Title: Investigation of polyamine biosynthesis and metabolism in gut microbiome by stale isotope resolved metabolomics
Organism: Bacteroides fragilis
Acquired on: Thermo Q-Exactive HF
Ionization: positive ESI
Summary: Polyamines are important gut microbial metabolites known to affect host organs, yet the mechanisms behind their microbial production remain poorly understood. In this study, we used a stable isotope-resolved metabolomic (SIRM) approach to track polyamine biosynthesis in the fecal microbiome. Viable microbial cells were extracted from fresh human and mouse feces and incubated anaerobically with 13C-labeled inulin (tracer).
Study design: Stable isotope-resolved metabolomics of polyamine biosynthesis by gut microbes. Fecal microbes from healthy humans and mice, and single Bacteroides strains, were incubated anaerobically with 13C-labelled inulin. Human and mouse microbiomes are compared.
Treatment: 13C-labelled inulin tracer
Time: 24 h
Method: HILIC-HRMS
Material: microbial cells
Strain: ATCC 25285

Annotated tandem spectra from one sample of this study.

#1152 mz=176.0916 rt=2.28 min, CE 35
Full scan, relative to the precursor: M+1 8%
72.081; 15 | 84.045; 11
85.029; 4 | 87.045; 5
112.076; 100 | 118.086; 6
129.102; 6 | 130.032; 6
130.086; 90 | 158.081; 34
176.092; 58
The ion is C7H14NO4+.
Peak assignments: 72.081 C4H10N+ | 84.045 C4H6NO+ (C3H8O3 lost) | 85.029 C4H5O2+ (C3H9NO2 lost) | 87.045 C4H7O2+ (C3H7NO2 lost) | 112.076 C6H10NO+ (CH2O2 + H2O lost) | 118.086 C5H12NO2+ (C2H2O2 lost) | 130.086 C6H12NO2+ (CH2O2 lost) | 158.081 C7H12NO3+ (H2O lost) | 176.092 C7H14NO4+ (precursor)

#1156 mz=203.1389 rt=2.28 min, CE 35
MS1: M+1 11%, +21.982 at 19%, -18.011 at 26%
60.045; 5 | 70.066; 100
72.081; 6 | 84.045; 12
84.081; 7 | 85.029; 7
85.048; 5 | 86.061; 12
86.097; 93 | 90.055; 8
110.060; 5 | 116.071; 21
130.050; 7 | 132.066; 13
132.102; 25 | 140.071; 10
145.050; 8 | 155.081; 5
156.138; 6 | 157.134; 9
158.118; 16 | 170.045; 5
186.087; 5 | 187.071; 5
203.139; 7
C9H19N2O3+; most likely C9H18N2O3 as [M+H]+. No structure assigned.
Peak assignments: 60.045 C2H6NO+ | 70.066 C4H8N+ | 72.081 C4H10N+ | 84.045 C4H6NO+ | 84.081 C5H10N+ | 85.029 C4H5O2+ | 86.061 C4H8NO+ | 86.097 C5H12N+ | 90.055 C3H8NO2+ | 110.060 C6H8NO+ (C3H11NO2 lost) | 116.071 C5H10NO2+ (C4H9NO lost) | 130.050 C5H8NO3+ (C4H11N lost) | 132.066 C5H10NO3+ (C4H9N lost) | 132.102 C6H14NO2+ (C3H5NO lost) | 140.071 C7H10NO2+ (C2H9NO lost) | 155.081 C7H11N2O2+ (C2H8O lost) | 157.134 C8H17N2O+ (CH2O2 lost) | 158.118 C8H16NO2+ (CH3NO lost) | 203.139 C9H19N2O3+ (precursor)
Structure candidates for C9H18N2O3 [M+H]+, most likely first: Ala-Leu, CC(C)CC(NC(=O)C(C)N)C(=O)O: 0.14 | Ala-Ile, CCC(C)C(NC(=O)C(C)N)C(=O)O: 0.06 | something else: 0.80

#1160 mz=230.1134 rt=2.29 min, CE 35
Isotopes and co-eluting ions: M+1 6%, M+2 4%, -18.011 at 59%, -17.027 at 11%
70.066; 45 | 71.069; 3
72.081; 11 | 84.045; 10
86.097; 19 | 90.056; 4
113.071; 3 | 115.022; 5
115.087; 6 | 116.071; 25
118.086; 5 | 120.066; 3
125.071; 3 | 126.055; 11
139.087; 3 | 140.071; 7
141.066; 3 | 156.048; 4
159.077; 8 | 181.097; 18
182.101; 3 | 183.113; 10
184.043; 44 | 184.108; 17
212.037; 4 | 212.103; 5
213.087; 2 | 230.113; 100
C9H16N3O4+; most likely C9H15N3O4 as [M+H]+. No structure assigned.
Peak assignments: 70.066 C4H8N+ | 72.081 C4H10N+ | 84.045 C4H6NO+ | 86.097 C5H12N+ | 90.056 C3H8NO2+ | 113.071 C5H9N2O+ | 115.087 C5H11N2O+ | 116.071 C5H10NO2+ | 118.086 C5H12NO2+ | 120.066 C4H10NO3+ | 125.071 C6H9N2O+ | 126.055 C6H8NO2+ | 139.087 C7H11N2O+ (C2H5NO3 lost) | 140.071 C7H10NO2+ (C2H6N2O2 lost) | 141.066 C6H9N2O2+ (C3H7NO2 lost) | 159.077 C6H11N2O3+ (C3H5NO lost) | 184.108 C8H14N3O2+ (CH2O2 lost) | 212.103 C9H14N3O3+ (H2O lost) | 213.087 C9H13N2O4+ (NH3 lost) | 230.113 C9H16N3O4+ (precursor)

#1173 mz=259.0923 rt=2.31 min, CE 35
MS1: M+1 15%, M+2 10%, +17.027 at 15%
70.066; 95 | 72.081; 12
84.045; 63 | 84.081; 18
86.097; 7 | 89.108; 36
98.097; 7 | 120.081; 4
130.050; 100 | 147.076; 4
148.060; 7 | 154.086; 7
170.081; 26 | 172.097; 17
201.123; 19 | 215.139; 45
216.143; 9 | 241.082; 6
Ion formula probably C10H15N2O6+.
Peak assignments: 70.066 C4H8N+ | 72.081 C4H10N+ | 84.045 C4H6NO+ | 84.081 C5H10N+ | 86.097 C5H12N+ | 98.097 C6H12N+ | 120.081 C8H10N+ | 130.050 C5H8NO3+ | 147.076 C5H11N2O3+ | 148.060 C5H10NO4+ | 154.086 C8H12NO2+ | 170.081 C8H12NO3+ (C2H3NO3 lost) | 172.097 C8H14NO3+ (C2HNO3 lost) | 241.082 C10H13N2O5+ (H2O lost)

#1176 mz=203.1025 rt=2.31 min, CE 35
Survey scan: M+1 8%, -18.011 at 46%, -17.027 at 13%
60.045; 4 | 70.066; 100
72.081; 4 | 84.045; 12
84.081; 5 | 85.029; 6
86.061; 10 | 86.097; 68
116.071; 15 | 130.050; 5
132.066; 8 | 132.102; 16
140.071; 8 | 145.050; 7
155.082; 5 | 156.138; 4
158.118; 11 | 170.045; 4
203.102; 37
C8H15N2O4+; most likely C8H14N2O4 as [M+H]+. No structure assigned.
Peak assignments: 60.045 C2H6NO+ | 70.066 C4H8N+ | 72.081 C4H10N+ | 84.045 C4H6NO+ | 84.081 C5H10N+ | 85.029 C4H5O2+ | 86.061 C4H8NO+ | 86.097 C5H12N+ | 116.071 C5H10NO2+ (C3H5NO2 lost) | 130.050 C5H8NO3+ (C3H7NO lost) | 132.066 C5H10NO3+ (C3H5NO lost) | 132.102 C6H14NO2+ (C2HNO2 lost) | 140.071 C7H10NO2+ (CH5NO2 lost) | 145.050 C6H9O4+ (C2H6N2 lost) | 155.082 C7H11N2O2+ (CH4O2 lost) | 203.102 C8H15N2O4+ (precursor)
